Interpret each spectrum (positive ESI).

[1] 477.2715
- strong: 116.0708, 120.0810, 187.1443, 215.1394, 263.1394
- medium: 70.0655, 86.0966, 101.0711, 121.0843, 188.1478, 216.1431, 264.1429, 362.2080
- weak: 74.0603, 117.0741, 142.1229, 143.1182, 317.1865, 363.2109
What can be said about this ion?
Ion C24H37N4O6+, likely [M+H]+ of C24H36N4O6; structure open. RT = 2.7 min.
Ranked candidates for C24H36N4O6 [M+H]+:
  CCC(C)C(NC(=O)C(N)C(C)O)C(=O)NC(Cc1ccccc1)C(=O)N1CCCC1C(=O)O (in silico) (19%)
  CC(C)CC(NC(=O)C(N)C(C)O)C(=O)NC(Cc1ccccc1)C(=O)N1CCCC1C(=O)O (in silico) (3%)
  other (78%)

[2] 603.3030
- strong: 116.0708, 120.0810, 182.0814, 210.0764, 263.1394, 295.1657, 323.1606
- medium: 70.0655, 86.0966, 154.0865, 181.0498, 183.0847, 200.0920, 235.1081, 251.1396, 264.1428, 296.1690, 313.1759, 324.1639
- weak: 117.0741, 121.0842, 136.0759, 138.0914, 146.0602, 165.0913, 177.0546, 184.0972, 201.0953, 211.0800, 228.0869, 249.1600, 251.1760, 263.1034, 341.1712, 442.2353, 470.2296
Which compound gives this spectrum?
Peaks explained: 295.1657 C15H23N2O4+, 182.0814 C9H12NO3+. Ion C30H43N4O9+, likely [M+H]+ of C30H42N4O9; structure open. Class: Carboxylic acids and derivatives. RT = 3.1 min

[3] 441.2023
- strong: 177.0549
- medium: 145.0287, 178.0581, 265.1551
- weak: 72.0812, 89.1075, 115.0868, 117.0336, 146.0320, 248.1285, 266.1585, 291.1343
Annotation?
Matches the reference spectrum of Diferuloyl putrescine. Formula C24H28N2O6, ion [M+H]+, structure COc1cc(C=CC(=O)NCCCCNC(=O)C=Cc2ccc(O)c(OC)c2)ccc1O. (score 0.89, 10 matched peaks). RT = 3.2 min

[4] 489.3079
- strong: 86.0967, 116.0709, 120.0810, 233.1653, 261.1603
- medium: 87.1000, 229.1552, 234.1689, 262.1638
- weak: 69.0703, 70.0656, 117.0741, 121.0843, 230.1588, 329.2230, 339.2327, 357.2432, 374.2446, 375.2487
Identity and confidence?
Ion C26H41N4O5+, likely [M+H]+ of C26H40N4O5; structure open. Class: Polypeptides. RT = 3.3 min.
Ranked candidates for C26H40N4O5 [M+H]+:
  CCC(C)C(N)C(=O)NC(Cc1ccccc1)C(=O)NC(C(=O)N1CCCC1C(=O)O)C(C)CC (in silico) (9%)
  CCC(C)C(N)C(=O)NC(Cc1ccccc1)C(=O)NC(CC(C)C)C(=O)N1CCCC1C(=O)O (in silico) (3%)
  CCC(C)C(NC(=O)C(Cc1ccccc1)NC(=O)C(N)CC(C)C)C(=O)N1CCCC1C(=O)O (in silico) (3%)
  other (85%)

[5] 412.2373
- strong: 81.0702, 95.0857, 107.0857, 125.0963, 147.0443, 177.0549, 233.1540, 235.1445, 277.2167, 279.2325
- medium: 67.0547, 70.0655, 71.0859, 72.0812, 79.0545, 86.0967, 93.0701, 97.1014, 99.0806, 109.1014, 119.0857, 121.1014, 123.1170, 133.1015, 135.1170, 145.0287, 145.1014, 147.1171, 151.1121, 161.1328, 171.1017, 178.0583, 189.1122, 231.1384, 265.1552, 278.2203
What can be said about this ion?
Ion formula C18H38NO7S+; adduct and structure open. Another ion of the same compound would help confirm this. RT = 3.3 min

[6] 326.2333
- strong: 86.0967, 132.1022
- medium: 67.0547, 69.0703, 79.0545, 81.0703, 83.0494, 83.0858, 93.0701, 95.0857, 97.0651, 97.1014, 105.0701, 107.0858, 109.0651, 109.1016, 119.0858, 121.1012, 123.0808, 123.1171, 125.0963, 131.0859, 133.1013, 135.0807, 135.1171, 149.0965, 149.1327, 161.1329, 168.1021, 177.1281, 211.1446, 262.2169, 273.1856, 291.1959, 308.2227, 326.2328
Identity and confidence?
Ion formula C18H32NO4+; adduct and structure open. RT = 3.4 min

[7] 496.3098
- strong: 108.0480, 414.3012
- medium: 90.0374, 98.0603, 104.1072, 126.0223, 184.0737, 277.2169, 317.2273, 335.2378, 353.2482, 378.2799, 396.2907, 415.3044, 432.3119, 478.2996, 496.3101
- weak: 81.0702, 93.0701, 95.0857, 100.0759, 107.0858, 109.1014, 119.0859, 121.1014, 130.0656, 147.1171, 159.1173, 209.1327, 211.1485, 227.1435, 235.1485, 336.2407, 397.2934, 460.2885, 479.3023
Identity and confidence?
Fragments: 414.3012 C26H40NO3+, 335.2378 C24H31O+, 108.0480 C3H10NOS+, 98.0603 C5H8NO+. Ion formula C27H46NO5S+; adduct and structure open. Class: Steroids and steroid derivatives. RT = 3.4 min

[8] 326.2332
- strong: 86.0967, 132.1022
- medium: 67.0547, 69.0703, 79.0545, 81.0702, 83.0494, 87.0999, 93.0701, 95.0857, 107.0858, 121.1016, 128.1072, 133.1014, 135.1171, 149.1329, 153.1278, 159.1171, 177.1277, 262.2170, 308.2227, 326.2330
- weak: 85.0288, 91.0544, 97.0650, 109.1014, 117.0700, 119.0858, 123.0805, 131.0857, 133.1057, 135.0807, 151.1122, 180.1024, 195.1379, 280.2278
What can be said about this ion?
Main product ions: 135.1171 C10H15+, 132.1022 C6H14NO2+, 86.0967 C5H12N+. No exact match. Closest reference: JA-L-Ile, CCC=CCC1C(=O)CCC1CC(=O)NC(C(=O)O)C(C)CC ([M+H]+ 324.2169), shifted by +2.0157 (+H2). (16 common, 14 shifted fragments) Likely C18H31NO4, observed as [M+H]+. Treat the relationship as a lead only. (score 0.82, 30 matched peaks). RT = 3.5 min

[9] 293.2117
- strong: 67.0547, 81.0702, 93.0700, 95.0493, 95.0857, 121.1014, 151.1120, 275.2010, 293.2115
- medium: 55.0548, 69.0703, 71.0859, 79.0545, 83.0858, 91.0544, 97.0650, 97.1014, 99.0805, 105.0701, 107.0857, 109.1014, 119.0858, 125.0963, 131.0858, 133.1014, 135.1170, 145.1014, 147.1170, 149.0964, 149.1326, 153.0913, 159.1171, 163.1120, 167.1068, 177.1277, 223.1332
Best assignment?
Fragments: 275.2010 C18H27O2+, 81.0702 C6H9+. Ion formula C18H29O3+; adduct and structure open. RT = 3.6 min

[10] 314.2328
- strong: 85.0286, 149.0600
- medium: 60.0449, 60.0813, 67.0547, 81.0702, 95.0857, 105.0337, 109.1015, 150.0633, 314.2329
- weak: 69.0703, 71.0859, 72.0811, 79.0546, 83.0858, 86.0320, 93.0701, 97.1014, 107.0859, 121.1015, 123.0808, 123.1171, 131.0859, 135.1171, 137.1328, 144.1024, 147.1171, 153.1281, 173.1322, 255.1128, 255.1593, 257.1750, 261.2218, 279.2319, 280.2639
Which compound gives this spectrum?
[M+H]+ of CAR 10:1, C17H31NO4 (rule-based lipid annotation). RT = 3.8 min

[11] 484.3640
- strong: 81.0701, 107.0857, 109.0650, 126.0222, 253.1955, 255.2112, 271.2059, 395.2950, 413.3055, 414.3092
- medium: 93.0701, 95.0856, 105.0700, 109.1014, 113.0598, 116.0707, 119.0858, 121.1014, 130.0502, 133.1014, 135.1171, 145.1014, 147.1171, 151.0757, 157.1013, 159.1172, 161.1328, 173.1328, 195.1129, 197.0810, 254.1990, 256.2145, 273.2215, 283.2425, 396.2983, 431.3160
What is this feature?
Peaks explained: 395.2950 C27H39O2+, 255.2112 C19H27+. Ion formula C27H50NO6+; adduct and structure open. Class: Steroids and steroid derivatives. RT = 3.8 min

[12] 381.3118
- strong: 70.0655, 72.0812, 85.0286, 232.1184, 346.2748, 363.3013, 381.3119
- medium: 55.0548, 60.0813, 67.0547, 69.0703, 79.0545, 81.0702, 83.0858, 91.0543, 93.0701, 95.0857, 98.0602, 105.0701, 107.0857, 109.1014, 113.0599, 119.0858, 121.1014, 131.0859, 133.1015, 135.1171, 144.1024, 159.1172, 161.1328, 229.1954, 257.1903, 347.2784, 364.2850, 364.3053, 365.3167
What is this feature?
Main product ions: 363.3013 C22H39N2O2+, 346.2748 C22H36NO2+, 161.1328 C12H17+, 85.0286 C4H5O2+, 72.0812 C4H10N+, 70.0655 C4H8N+. Ion formula C22H41N2O3+; adduct and structure open. RT = 3.9 min

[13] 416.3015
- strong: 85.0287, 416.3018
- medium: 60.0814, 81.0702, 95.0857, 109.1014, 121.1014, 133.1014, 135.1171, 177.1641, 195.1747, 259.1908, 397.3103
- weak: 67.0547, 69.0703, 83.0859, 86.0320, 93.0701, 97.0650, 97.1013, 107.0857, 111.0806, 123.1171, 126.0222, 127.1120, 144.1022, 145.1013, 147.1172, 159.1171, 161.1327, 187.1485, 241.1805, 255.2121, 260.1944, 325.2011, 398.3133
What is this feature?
CAR 15:1;O2, C22H41NO6, [M+H]+; acylcarnitine by its class-specific fragments. RT = 4.1 min

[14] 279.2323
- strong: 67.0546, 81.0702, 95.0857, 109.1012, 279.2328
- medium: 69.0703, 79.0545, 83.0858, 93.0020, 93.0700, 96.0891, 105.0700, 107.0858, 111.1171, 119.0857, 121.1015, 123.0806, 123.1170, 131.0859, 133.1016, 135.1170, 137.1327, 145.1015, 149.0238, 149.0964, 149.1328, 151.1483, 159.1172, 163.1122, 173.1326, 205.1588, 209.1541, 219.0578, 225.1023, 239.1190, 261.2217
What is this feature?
Fragment formulas: 123.1170 C9H15+, 109.1012 C8H13+, 107.0858 C8H11+, 95.0857 C7H11+, 81.0702 C6H9+, 67.0546 C5H7+. Ion formula C18H31O2+; adduct and structure open. RT = 4.2 min

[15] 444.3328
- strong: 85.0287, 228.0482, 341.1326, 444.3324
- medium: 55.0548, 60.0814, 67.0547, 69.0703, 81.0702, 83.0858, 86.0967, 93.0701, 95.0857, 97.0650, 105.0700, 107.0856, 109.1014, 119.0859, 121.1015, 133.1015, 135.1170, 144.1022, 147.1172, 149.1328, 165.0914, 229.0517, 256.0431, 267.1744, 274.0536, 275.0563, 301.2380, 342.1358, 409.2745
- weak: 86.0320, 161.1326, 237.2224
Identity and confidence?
Assigned ions: 301.2380 C17H33O4+, 109.1014 C8H13+, 95.0857 C7H11+, 85.0287 C4H5O2+, 81.0702 C6H9+, 60.0814 C3H10N+. CAR 17:1;O2, C24H45NO6, [M+H]+; acylcarnitine by its class-specific fragments. RT = 4.3 min

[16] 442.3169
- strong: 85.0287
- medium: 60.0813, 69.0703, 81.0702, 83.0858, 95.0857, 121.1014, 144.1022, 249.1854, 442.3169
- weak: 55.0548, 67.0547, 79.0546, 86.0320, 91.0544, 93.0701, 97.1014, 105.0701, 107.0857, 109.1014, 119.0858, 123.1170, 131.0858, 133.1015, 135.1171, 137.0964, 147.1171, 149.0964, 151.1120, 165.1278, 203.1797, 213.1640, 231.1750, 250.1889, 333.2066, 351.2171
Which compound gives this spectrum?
Main product ions: 121.1014 C9H13+, 85.0287 C4H5O2+, 60.0813 C3H10N+. Fragments are those of a acylcarnitine. Mass fits CAR 17:2;O2, C24H43NO6, as [M+H]+. RT = 4.3 min

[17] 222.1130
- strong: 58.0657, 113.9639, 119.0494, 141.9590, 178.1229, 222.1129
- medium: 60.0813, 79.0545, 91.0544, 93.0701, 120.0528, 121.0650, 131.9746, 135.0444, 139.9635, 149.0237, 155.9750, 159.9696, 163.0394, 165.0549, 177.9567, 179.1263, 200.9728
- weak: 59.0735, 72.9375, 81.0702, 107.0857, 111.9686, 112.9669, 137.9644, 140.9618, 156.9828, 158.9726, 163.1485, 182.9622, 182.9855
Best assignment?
Main product ions: 178.1229 C11H16NO+, 165.0549 C9H9O3+, 119.0494 C8H7O+, 93.0701 C7H9+, 91.0544 C7H7+, 58.0657 C3H8N+. Ion formula C12H16NO3+; adduct and structure open. RT = 4.4 min

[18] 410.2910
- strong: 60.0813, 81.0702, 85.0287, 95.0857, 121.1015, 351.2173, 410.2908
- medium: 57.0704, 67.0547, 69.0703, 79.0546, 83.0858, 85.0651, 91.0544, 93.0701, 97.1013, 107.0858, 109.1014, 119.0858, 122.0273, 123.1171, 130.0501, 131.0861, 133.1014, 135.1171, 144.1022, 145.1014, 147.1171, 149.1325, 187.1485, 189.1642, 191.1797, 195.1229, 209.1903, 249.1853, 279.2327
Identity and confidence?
acylcarnitine; CAR 16:3;O; C23H39NO5; [M+H]+. The places of the oxygens and of any double bond are not determined. RT = 4.4 min

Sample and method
Organism or sample type: Mus musculus
MS platform: Q Exactive
Method: C18 positive mode DDA Q Exactive
Material: feces
Title: Maternal Infant Mouse Antibiotics
Keywords: antibiotics, milk
